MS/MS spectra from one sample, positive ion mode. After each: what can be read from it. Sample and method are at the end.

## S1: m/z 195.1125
195.1134;100 (C10H15N2O2+ (precursor)) | 120.0806;11 (C8H10N+ (loss of C2H5NO2)) | 98.0603;8 (C5H8NO+ (loss of C5H7NO)) | 84.0796;4 (C5H10N+) | 149.1071;3 (C9H13N2+ (loss of CH2O2)) | 147.1042;2 | 148.0752;2 (C9H10NO+ (loss of CH5NO)) | 117.0603;2 | 181.1291;2 | 108.0766;2 | 136.9217;2 | 158.9957;2 | 148.9691;2 | 160.0629;2.
Call: The ion is C10H15N2O2+. (p = 0.91). Retention 49 s.

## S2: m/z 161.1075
144.0814;100 (C10H10N+ (loss of NH3)) | 143.0161;40 | 141.9593;11 | 117.0689;9 (C9H9+ (loss of CH4N2)) | 103.0129;7 | 97.9902;7 | 130.0114;7 | 144.0194;6 | 99.0452;6 | 118.0063;6 | 117.0520;5 | 108.9945;5 | 132.9708;5 | 125.0700;5.
Call: C10H13N2+; most likely C10H12N2 as [M+H]+. No structure assigned. Likely class: Indoles and derivatives. (p = 0.93). Retention 64 s.
Chance of each structure for C10H12N2 [M+H]+: Anatabine, C1=CCC(c2cccnc2)NC1 0.07; NC1c2cnccc2CC12CC2 0.05; Tryptamine, NCCc1c[nH]c2ccccc12 0.05; not listed 0.83

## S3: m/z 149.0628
101.0600;100 (C5H9O2+ (loss of CH4S)) | 149.0614;63 (C6H13O2S+ (precursor)) | 75.0186;14 | 105.0537;12 | 130.0483;10 | 101.0253;10 | 131.0522;10 (C6H11OS+ (loss of H2O)) | 102.0609;9 | 122.0801;8 | 83.0440;7 | 101.0809;7 | 139.9821;5.
Call: C6H13O2S+; most likely C6H12O2S as [M+H]+. No structure assigned. (p = 0.95). Retention 74 s.
Chance of each structure for C6H12O2S [M+H]+: CCOC(=O)CCSC 0.32; S-methyl 3-hydroxypentanethioate, CCC(O)CC(=O)SC 0.08; S-methyl 4-hydroxypentanethioate, CSC(=O)CCC(C)O 0.05; not listed 0.55

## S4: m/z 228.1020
167.0719;100 (C12H9N+•) | 182.0949;93 (C13H12N+ (loss of CH2O2)) | 168.0793;73 (C12H10N+ (loss of C2H4O2)) | 228.1003;53 (C14H14NO2+ (precursor)) | 181.0992;18 | 154.0636;14 (C11H8N+ (loss of C3H6O2)) | 183.1037;11 (C13H13N+•) | 140.0517;9 | 166.0668;8 | 169.0908;8 | 125.0659;6 | 86.0954;6 | 153.0611;5 | 189.1106;5.
Call: The ion is C14H14NO2+. (p = 0.99). Retention 139 s.

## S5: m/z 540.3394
427.2556;100 | 540.3383;82 (C26H46N5O7+ (precursor)) | 211.1441;73 (C11H19N2O2+) | 183.1487;54 (C10H19N2O+) | 86.0958;34 (C5H12N+) | 330.2040;24 | 428.2621;20 | 129.1021;16 (C6H13N2O+) | 120.0817;13 | 98.0594;11 (C5H8NO+) | 84.0804;10 (C5H10N+) | 136.0758;8 (C8H10NO+) | 308.1966;8 (C16H26N3O3+) | 195.1108;8.
Call: C26H46N5O7+; most likely C26H45N5O7 as [M+H]+. No structure assigned. Likely class: Polypeptides. (p = 0.95). Retention 151 s.
Chance of each structure for C26H45N5O7 [M+H]+: CCC(C)C(N)C(=O)N1CCCC1C(=O)N1CCCC1C(=O)NC(CC(C)C)C(=O)NC(C(=O)O)C(C)O 0.46; CCC(C)C(N)C(=O)N1CCCC1C(=O)N1CCCC1C(=O)NC(C(=O)NC(C(=O)O)C(C)O)C(C)CC (in silico) 0.04; CC(C)CC(N)C(=O)N1CCCC1C(=O)N1CCCC1C(=O)NC(CC(C)C)C(=O)NC(C(=O)O)C(C)O (in silico) 0.03; not listed 0.47

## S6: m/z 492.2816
360.1919;100 (C19H26N3O4+) | 263.1414;59 (C19H19O+) | 169.1336;35 (C9H17N2O+) | 197.1280;28 (C10H17N2O2+) | 120.0842;26 | 86.0961;26 (C5H12N+) | 140.0703;25 (C7H10NO2+) | 116.0713;23 (C5H10NO2+) | 264.1424;22 | 184.1084;20 (C8H14N3O2+) | 230.1098;18 | 361.1932;16 | 296.1988;16 (C20H26NO+) | 409.2102;15.
Call: The ion is C24H38N5O6+. (p = 0.95). Retention 166 s.

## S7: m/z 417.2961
312.2531;100 (C18H34NO3+) | 133.0655;51 (C9H9O+) | 399.2867;48 (C21H39N2O5+ (loss of H2O)) | 106.0497;38 (C3H8NO3+) | 284.2575;31 (C17H34NO2+) | 145.0608;24 (C5H9N2O3+) | 381.2791;24 | 163.0727;22 | 313.2551;20 | 237.2234;14 | 294.2362;11 | 266.2441;10 | 167.1448;10 | 400.2880;10.
Call: C21H41N2O6+; most likely C21H40N2O6 as [M+H]+. No structure assigned. Likely class: Carboxylic acids and derivatives. (p = 0.94). Retention 266 s.
Chance of each structure for C21H40N2O6 [M+H]+: CCCCCCCCCCCCCC(O)CC(=O)NCC(=O)NC(CO)C(=O)O (in silico) 0.20; CC(C)CCCCCCCCCCC(O)CC(=O)NCC(=O)NC(CO)C(=O)O (in silico) 0.04; not listed 0.76

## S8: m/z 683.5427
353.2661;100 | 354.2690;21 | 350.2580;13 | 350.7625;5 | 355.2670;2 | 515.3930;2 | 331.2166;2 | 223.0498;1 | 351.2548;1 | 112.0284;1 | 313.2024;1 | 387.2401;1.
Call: The ion is C38H76NaO8+. (p = 0.99). Retention 372 s.

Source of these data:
Organism listed for the study: Homo sapiens
Instrument: maXis
Study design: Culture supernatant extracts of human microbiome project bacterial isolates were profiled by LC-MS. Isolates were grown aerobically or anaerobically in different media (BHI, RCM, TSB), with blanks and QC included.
Setting: anaerobic
Extract: SPE, 100% methanol elution
Material: culture supernatant
Method: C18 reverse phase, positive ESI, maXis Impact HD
Medium: reinforced clostridial medium
Strain: Prevotella oralis HGA0225
Dataset: HMP cultures full set
